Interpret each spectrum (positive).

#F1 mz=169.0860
79.0545		5 [C6H7+ loss of C3H6O3]
81.0701		18 [C6H9+ loss of C3H4O3]
85.0649		13
91.0543		4 [C7H7+ loss of C2H6O3]
95.0492		53 [C6H7O+ loss of C3H6O2]
95.0856		8
109.0649		100 [C7H9O+ loss of C2H4O2]
111.0441		96 [C6H7O2+ loss of C3H6O]
113.0597		4
123.0805		65 [C8H11O+ loss of CH2O2]
127.0754		12 [C7H11O2+ loss of C2H2O]
141.0910		7
151.0755		24 [C9H11O2+ loss of H2O]
169.0864		46 [precursor]
Assignment: Level 3: related to the [M+H-H2O]+ ion of 3-hydroxy-4,6-nonadienoic acid, CCC=CC=CC(O)CC(=O)O, with +O (+15.9949 Da). Ion formula C9H13O3+. The formula is firmer than the structure. tR 3.9 min.

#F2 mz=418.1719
109.0649		36 [C7H9O+]
141.0911		94 [C8H13O2+]
259.0969		38 [C15H15O4+]
277.1075		41 [C15H17O5+]
305.1021		50 [C16H17O6+]
319.1179		65 [C17H19O6+ loss of CH9NO4]
323.1131		47 [C16H19O7+ loss of C2H9NO3]
337.1286		72 [C17H21O7+ loss of CH7NO3]
347.1125		41 [C18H19O7+ loss of H9NO3]
351.1074		40 [C17H19O8+ loss of CH9NO2]
355.1388		42 [C17H23O8+ loss of CH5NO2]
365.1231		86 [C18H21O8+ loss of 2 H2O + NH3]
383.1338		100 [C18H23O9+ loss of H2O + NH3]
418.1745		41 [precursor]
Assignment: Ion C18H28NO10+, likely [M+NH4]+ of C18H24O10; structure open. (p = 0.95). tR 4.0 min.

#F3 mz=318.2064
99.0441		2
205.0859		2
216.1749		3 [C15H22N+]
223.0963		1
230.1540		6 [C15H20NO+ loss of C4H8O2]
237.1121		2
244.1697		16 [C16H22NO+ loss of C3H6O2]
245.1776		63 [C16H23NO+•]
255.1228		1
265.1071		2
274.2165		7 [C18H28NO+ loss of CO2]
283.1176		4
301.1274		2
318.2063		100 [precursor]
Assignment: Composition C19H28NO3+; not identified further. (p = 1.00). tR 4.0 min.

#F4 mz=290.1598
101.0598		14 [C5H9O2+]
109.0648		15 [C7H9O+]
111.0441		10 [C6H7O2+]
121.1012		7 [C9H13+]
123.0804		6 [C8H11O+]
127.0754		23 [C7H11O2+]
139.1117		12 [C9H15O+]
157.1224		4 [C9H17O2+]
167.1068		12 [C10H15O2+]
169.0860		100 [C9H13O3+]
185.1173		7 [C10H17O3+]
227.1279		27 [C12H19O4+ loss of CH5NO2]
273.1333		8 [C13H21O6+ loss of NH3]
290.1608		8 [precursor]
Assignment: Composition C13H24NO6+; not identified further. (p = 0.99). tR 4.0 min.

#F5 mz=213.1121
91.0543		3
93.0700		19 [C7H9+]
95.0492		3
107.0856		44 [C8H11+]
109.0649		100 [C7H9O+]
125.0961		4
135.0804		16 [C9H11O+ loss of C2H6O3]
137.0598		9 [C8H9O2+ loss of C3H8O2]
149.0962		14 [C10H13O+ loss of CH2O2 + H2O]
153.0911		32 [C9H13O2+ loss of C2H4O2]
167.1068		4 [C10H15O2+ loss of CH2O2]
177.0911		22 [C11H13O2+ loss of 2 H2O]
195.1016		8 [C11H15O3+ loss of H2O]
213.1113		4 [precursor]
Assignment: Composition C11H17O4+; not identified further. (p = 1.00). tR 4.0 min.

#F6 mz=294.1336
136.1120		5 [C9H14N+]
188.0706		16 [C11H10NO2+]
188.1065		9 [C12H14NO+]
202.0862		7 [C12H12NO2+ loss of C3H8O3]
207.1214		6
216.1021		7 [C13H14NO2+ loss of C2H6O3]
230.0810		8 [C13H12NO3+ loss of C2H8O2]
234.1117		8 [C13H16NO3+ loss of C2H4O2]
244.0973		5 [C14H14NO3+ loss of CH6O2]
248.1268		6
262.1076		100 [C14H16NO4+ loss of CH4O]
276.1235		16 [C15H18NO4+ loss of H2O]
276.1596		11
294.1343		52 [precursor]
Assignment: Ion C15H20NO5+, likely [M+H]+ of C15H19NO5; structure open. (p = 0.88). tR 4.0 min.

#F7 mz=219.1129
132.0809		5 [C9H10N+ loss of C3H5NO2]
159.0919		80 [C10H11N2+ loss of C2H4O2]
160.0759		100 [C10H10NO+ loss of C2H5NO]
177.1024		43 [C10H13N2O+ loss of C2H2O]
201.1024		21 [C12H13N2O+ loss of H2O]
202.0862		3 [C12H12NO2+ loss of NH3]
219.1135		19 [precursor]
Assignment: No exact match. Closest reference: C5:0 Serotonin, CCCCC(=O)NCCc1c[nH]c2ccc(O)cc12 ([M+H]+ 261.1598), shifted by -42.0470 (-C3H6). That gives C12H14N2O2 ([M+H]+). tR 4.0 min.

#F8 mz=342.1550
80.0497		100 [C5H6N+]
83.0494		15 [C5H7O+]
97.0649		13 [C6H9O+]
98.0602		59 [C5H8NO+]
118.0652		14 [C8H8N+]
125.0598		16 [C7H9O2+]
158.0814		23 [C7H12NO3+]
160.0759		24 [C10H10NO+]
184.0606		14 [C8H10NO4+]
210.1127		21 [C11H16NO3+]
282.1339		90 [C14H20NO5+ loss of C2H4O2]
307.1184		18 [C16H19O6+ loss of H2O + NH3]
325.1281		17 [C16H21O7+ loss of NH3]
342.1566		25 [precursor]
Assignment: Composition C16H24NO7+; not identified further. (p = 0.99). tR 4.0 min.

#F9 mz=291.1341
124.0758		21 [C7H10NO+]
127.0755		11 [C7H11O2+]
128.0788		8
146.0601		9 [C9H8NO+]
169.0862		19 [C9H13O3+]
170.0895		35
228.1317		14
245.1291		51 [C14H17N2O2+ loss of CH2O2]
246.1128		11 [C14H16NO3+ loss of CH3NO]
259.1079		9 [C14H15N2O3+ loss of CH4O]
273.1240		29 [C15H17N2O3+ loss of H2O]
274.1074		11 [C15H16NO4+ loss of NH3]
274.1375		9
291.1344		100 [precursor]
Assignment: Composition C15H19N2O4+; not identified further. (p = 0.99). tR 4.1 min.

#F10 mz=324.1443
112.0758		32 [C6H10NO+]
126.0914		27 [C7H12NO+]
206.0810		17 [C11H12NO3+]
210.1492		16 [C12H20NO2+]
238.1076		20 [C12H16NO4+ loss of C4H6O2]
246.1128		21 [C14H16NO3+ loss of C2H6O3]
278.1393		16 [C15H20NO4+ loss of CH2O2]
288.1237		17 [C16H18NO4+ loss of 2 H2O]
292.1187		26 [C15H18NO5+ loss of CH4O]
306.0979		34
306.1345		73 [C16H20NO5+ loss of H2O]
306.2069		58
307.1247		17
324.1458		100 [precursor]
Assignment: Composition C16H22NO6+; not identified further. (p = 0.97). tR 4.1 min.

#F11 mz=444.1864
285.1127		41 [C17H17O4+]
313.1075		34 [C18H17O5+]
331.1180		48 [C18H19O6+]
345.1337		54 [C19H21O6+ loss of CH9NO4]
346.2011		41
349.1285		35 [C18H21O7+ loss of C2H9NO3]
363.1069		49 [C18H19O8+ loss of C2H11NO2]
363.1450		52 [C19H23O7+ loss of CH7NO3]
364.2111		35
373.1281		46 [C20H21O7+ loss of H9NO3]
381.1136		36
391.1393		87 [C20H23O8+ loss of 2 H2O + NH3]
409.1104		51
409.1501		100 [C20H25O9+ loss of H2O + NH3]
Assignment: Composition C20H30NO10+; not identified further. (p = 1.00). tR 4.1 min.

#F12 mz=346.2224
81.0701		2 [C6H9+]
93.0700		3 [C7H9+]
95.0856		2 [C7H11+]
102.0550		47 [C4H8NO2+]
105.0699		2 [C8H9+]
107.0856		3 [C8H11+]
120.0656		16 [C4H10NO3+]
133.1012		3 [C10H13+]
145.1013		2 [C11H13+]
147.1169		3 [C11H15+]
282.0528		3
311.1127		2
328.2123		13 [C17H30NO5+ loss of H2O]
346.2234		100 [precursor]
Assignment: Ion C17H32NO6+, likely [M+H]+ of C17H31NO6; structure open. (p = 0.75). tR 4.1 min.

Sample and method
Acquired on: Q Exactive
Run details: material: DOM standard; run type: standard
Study: Moorea2021 Diel PearlJam Recharge
